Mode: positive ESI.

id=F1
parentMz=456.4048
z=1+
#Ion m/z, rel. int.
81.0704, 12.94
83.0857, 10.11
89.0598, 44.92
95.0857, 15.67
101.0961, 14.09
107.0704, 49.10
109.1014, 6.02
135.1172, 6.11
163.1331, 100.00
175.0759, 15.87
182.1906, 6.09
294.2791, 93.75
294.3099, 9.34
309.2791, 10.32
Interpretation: Ion formula probably C27H54NO4+. RT 721 s.
Peak formulas, by exact mass: 81.0704 = C6H9+; 83.0857 = C6H11+; 95.0857 = C7H11+; 101.0961 = C6H13O+; 107.0704 = C4H11O3+; 109.1014 = C8H13+; 135.1172 = C10H15+; 163.1331 = C8H19O3+; 182.1906 = C12H24N+; 294.2791 = C19H36NO+ (loss of C8H18O3); 309.2791 = C20H37O2+ (loss of C7H17NO2)

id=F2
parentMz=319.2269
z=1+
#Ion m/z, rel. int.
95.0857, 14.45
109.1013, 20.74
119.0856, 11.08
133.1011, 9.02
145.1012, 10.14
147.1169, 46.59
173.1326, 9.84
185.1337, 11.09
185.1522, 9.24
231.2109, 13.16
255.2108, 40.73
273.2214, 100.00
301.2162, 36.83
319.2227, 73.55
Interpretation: No annotation. RT 615 s.

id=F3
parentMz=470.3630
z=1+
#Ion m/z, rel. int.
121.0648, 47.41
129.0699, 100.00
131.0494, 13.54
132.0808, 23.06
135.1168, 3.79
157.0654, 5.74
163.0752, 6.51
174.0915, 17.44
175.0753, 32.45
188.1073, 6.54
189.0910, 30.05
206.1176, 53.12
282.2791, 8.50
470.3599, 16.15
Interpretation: Ion formula probably C30H48NO3+. RT 707 s.
Peak formulas, by exact mass: 121.0648 = C8H9O+; 129.0699 = C10H9+; 131.0494 = C9H7O+; 132.0808 = C9H10N+; 157.0654 = C11H9O+; 163.0752 = C10H11O2+; 174.0915 = C11H12NO+; 175.0753 = C11H11O2+; 188.1073 = C12H14NO+; 189.0910 = C12H13O2+; 206.1176 = C12H16NO2+; 282.2791 = C18H36NO+ (loss of C12H12O2); 470.3599 = precursor

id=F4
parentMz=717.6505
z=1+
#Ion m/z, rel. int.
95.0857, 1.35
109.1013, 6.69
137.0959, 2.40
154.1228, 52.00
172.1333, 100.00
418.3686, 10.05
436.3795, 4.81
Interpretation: Formula only (level 4): ion C45H85N2O4+; adduct uncertain. RT 670 s.
Peak formulas, by exact mass: 109.1013 = C8H13+; 154.1228 = C9H16NO+; 172.1333 = C9H18NO2+; 418.3686 = C27H48NO2+; 436.3795 = C27H50NO3+

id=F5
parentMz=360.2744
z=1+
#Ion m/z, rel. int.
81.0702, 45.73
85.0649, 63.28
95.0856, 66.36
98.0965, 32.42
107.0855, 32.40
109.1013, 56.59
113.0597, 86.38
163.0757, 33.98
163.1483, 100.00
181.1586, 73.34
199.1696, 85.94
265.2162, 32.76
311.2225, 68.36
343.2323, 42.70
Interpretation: Composition C19H38NO5+; not identified further. RT 643 s.
Peak formulas, by exact mass: 81.0702 = C6H9+; 85.0649 = C5H9O+; 95.0856 = C7H11+; 107.0855 = C8H11+; 109.1013 = C8H13+; 113.0597 = C6H9O2+; 163.0757 = C10H11O2+ (loss of C9H27NO3); 163.1483 = C12H19+ (loss of C7H19NO5); 181.1586 = C12H21O+ (loss of C7H17NO4); 199.1696 = C12H23O2+ (loss of C7H15NO3); 265.2162 = C17H29O2+ (loss of C2H9NO3); 311.2225 = C18H31O4+ (loss of CH7NO)

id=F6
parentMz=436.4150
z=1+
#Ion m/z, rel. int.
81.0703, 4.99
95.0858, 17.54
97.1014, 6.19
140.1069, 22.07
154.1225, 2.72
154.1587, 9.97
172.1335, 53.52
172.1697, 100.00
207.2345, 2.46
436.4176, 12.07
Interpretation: Composition C28H54NO2+; not identified further. RT 722 s.
Peak formulas, by exact mass: 81.0703 = C6H9+; 95.0858 = C7H11+; 97.1014 = C7H13+; 140.1069 = C8H14NO+; 154.1587 = C10H20N+; 172.1335 = C9H18NO2+; 172.1697 = C10H22NO+; 436.4176 = precursor

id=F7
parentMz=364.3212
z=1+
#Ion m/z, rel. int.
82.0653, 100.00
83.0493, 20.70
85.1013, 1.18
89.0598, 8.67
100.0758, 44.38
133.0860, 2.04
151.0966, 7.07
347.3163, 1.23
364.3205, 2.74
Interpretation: Composition C23H42NO2+; not identified further. RT 686 s.
Peak formulas, by exact mass: 82.0653 = C5H8N+; 83.0493 = C5H7O+; 100.0758 = C5H10NO+; 364.3205 = precursor

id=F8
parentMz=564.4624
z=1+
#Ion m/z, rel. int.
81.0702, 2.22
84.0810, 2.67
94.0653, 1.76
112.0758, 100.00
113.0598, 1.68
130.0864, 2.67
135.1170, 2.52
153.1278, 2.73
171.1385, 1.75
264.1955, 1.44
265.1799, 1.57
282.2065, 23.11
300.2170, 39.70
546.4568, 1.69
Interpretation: Composition C34H62NO5+; not identified further. RT 719 s.
Peak formulas, by exact mass: 112.0758 = C6H10NO+; 282.2065 = C16H28NO3+; 300.2170 = C16H30NO4+

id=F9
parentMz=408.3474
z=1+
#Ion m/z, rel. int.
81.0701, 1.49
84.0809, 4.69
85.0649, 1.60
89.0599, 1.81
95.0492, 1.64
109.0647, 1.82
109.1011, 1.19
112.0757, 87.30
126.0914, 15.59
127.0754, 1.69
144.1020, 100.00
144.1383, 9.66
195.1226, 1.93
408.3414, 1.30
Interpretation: Composition C25H46NO3+; not identified further. RT 698 s.
Peak formulas, by exact mass: 84.0809 = C5H10N+; 112.0757 = C6H10NO+; 126.0914 = C7H12NO+; 144.1020 = C7H14NO2+; 144.1383 = C8H18NO+

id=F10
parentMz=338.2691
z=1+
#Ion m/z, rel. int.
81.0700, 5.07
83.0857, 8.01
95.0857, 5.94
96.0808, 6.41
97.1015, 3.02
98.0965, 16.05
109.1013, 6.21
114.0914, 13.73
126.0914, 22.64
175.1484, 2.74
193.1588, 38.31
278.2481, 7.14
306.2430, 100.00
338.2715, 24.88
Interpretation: C20H36NO3+; most likely C20H35NO3 as [M+H]+. No structure assigned. RT 648 s.
Peak formulas, by exact mass: 81.0700 = C6H9+; 83.0857 = C6H11+; 95.0857 = C7H11+; 96.0808 = C6H10N+; 98.0965 = C6H12N+; 109.1013 = C8H13+; 114.0914 = C6H12NO+; 126.0914 = C7H12NO+; 193.1588 = C13H21O+ (loss of C7H15NO2); 278.2481 = C18H32NO+ (loss of C2H4O2); 306.2430 = C19H32NO2+ (loss of CH4O); 338.2715 = precursor

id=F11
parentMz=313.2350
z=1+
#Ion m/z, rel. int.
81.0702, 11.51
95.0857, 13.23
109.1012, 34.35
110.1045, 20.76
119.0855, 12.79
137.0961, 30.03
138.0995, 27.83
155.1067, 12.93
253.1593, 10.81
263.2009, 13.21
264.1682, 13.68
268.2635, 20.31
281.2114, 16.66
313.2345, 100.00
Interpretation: C16H34NaO4+; most likely C16H34O4 as [M+Na]+. No structure assigned. Class: Organooxygen compounds. This ion alone may not settle the call. RT 628 s.
Peak formulas, by exact mass: 81.0702 = C6H9+; 95.0857 = C7H11+; 109.1012 = C8H13+; 119.0855 = C9H11+ (loss of C7H23NaO4); 137.0961 = C9H13O+ (loss of C7H21NaO3); 155.1067 = C9H15O2+ (loss of C7H19NaO2); 313.2345 = precursor

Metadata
Source given for the study: environmental samples
Acquired on: Q Exactive
Material: reef water dissolved organic matter
Setting: coral reef
Study: Moorea2021 Diel PearlJam Recharge
